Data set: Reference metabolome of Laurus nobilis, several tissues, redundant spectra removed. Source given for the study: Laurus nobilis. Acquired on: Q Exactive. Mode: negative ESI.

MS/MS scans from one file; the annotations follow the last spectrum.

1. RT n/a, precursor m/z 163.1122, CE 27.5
61.9884(0.032); 62.0557(0.012); 92.0142(0.014); 115.9212(0.016); 116.9212(0.161); 117.9194(0.039);
119.0135(0.013); 119.0503(0.280) C8H7O- loss of C3H8; 120.0537(0.022); 163.1129(1.000) precursor
2. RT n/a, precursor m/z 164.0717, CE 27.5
72.0091(0.414) C2H2NO2- loss of C7H8; 87.0088(0.134); 105.0193(0.095); 121.0295(0.054); 147.0452(1.000) C9H7O2- loss of NH3; 148.0486(0.050);
150.0320(0.033); 164.0717(0.461) precursor
3. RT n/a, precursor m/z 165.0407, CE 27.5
59.0138(0.085) C2H3O2-; 71.0138(0.073) C3H3O2- loss of C2H6O4; 72.9931(0.054) C2HO3- loss of C3H8O3; 73.0295(0.035); 75.0087(0.121) C2H3O3- loss of C3H6O3; 87.0088(1.000) C3H3O3- loss of C2H6O3;
99.0089(0.118) C4H3O3- loss of CH6O3; 101.0245(0.039); 105.0194(0.761) C3H5O4- loss of C2H4O2; 147.0300(0.079) C5H7O5- loss of H2O; 165.0404(0.519) precursor
4. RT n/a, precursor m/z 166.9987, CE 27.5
81.0346(0.038); 95.0139(1.000) C5H3O2- loss of C2O3; 97.0296(0.041); 99.0452(0.032); 108.0218(0.059); 123.0089(0.626);
123.0450(0.052); 124.0174(0.065); 125.0245(0.056); 139.0401(0.037); 149.9959(0.031); 152.0116(0.185);
166.9987(0.102) precursor
5. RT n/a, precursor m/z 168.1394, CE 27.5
58.0298(1.000) C2H4NO-; 125.0245(0.041); 168.1393(0.076) precursor

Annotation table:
1 (163.1122): Composition C11H15O-; not identified further.
2 (164.0717): Phenylalanine, C9H11NO2, [M-H]-, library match (level 2). SMILES NC(Cc1ccccc1)C(=O)O. Belongs to Organic acids and derivatives > Carboxylic acids and derivatives.
3 (165.0407): Composition C5H9O6-; not identified further. Class: Organooxygen compounds.
4 (166.9987): Likely formula C7H4O5 ([M-H]-, ion C7H3O5-). Estimated probability 0.93.
Chance of each structure for C7H4O5 [M-H]-: O=C(O)C1=CC(=O)C(=O)C(O)=C1 0.10; O=C(O)C1=CC(=O)C(O)=CC1=O (in silico) 0.05; 3-(2,5-dioxofuran-3-yl)prop-2-enoic acid, O=C(O)C=CC1=CC(=O)OC1=O 0.04; O=C(O)C1=CC(=O)C2OC2C1=O (in silico) 0.03; not listed 0.78
5 (168.1394): Likely formula C10H19NO ([M-H]-, ion C10H18NO-). Estimated probability 0.98.
